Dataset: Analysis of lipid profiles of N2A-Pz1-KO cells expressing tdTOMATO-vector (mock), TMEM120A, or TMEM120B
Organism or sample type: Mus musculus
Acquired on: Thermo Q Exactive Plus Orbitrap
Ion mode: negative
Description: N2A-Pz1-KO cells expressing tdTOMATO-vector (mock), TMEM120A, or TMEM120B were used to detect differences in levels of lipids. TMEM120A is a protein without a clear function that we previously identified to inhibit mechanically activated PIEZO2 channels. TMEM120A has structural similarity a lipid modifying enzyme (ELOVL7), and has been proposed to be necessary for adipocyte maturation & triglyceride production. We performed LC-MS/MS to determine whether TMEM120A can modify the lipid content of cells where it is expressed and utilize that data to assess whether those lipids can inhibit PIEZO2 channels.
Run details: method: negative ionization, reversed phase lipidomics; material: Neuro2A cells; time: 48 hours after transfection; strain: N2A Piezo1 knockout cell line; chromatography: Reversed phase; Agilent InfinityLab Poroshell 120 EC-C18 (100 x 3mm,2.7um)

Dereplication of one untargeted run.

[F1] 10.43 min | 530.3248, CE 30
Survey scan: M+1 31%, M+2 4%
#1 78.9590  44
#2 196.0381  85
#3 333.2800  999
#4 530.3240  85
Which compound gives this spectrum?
Fragments are those of a lysophosphatidylethanolamine. Mass fits LPE 22:3, C27H50NO7P, as [M-H]-. The chain is known only by its carbons and double bonds.
Peak assignments: 530.3240: precursor; 333.2800: C22H37O2-; 196.0381: C5H11NO5P-; 78.9590: O3P-

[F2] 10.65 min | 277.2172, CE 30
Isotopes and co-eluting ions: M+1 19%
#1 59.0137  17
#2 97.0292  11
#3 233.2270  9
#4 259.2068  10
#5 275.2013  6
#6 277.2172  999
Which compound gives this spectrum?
Composition C18H29O2-; not identified further. Likely class: Fatty Acyls.
Peak assignments: 277.2172: precursor; 259.2068: C18H27O- loss of H2O; 233.2270: C17H29- loss of CO2; 97.0292: C5H5O2-; 59.0137: C2H3O2-

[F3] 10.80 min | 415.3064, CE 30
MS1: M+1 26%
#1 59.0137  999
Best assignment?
Composition C23H43O6-; not identified further.
Peak assignments: 59.0137: C2H3O2-

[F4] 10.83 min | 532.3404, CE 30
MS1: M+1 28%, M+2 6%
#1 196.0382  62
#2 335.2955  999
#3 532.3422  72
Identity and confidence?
Fragments are those of a lysophosphatidylethanolamine. Mass fits LPE 22:2, C27H52NO7P, as [M-H]-. Double-bond position and branching are not determined.
Peak assignments: 532.3422: precursor; 335.2955: C22H39O2-; 196.0382: C5H11NO5P-

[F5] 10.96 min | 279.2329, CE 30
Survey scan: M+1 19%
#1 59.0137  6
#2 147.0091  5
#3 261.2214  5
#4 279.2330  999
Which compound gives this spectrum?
C18H31O2-; most likely C18H32O2 as [M-H]-. No structure assigned.
Peak assignments: 279.2330: precursor; 261.2214: C18H29O- loss of H2O; 59.0137: C2H3O2-
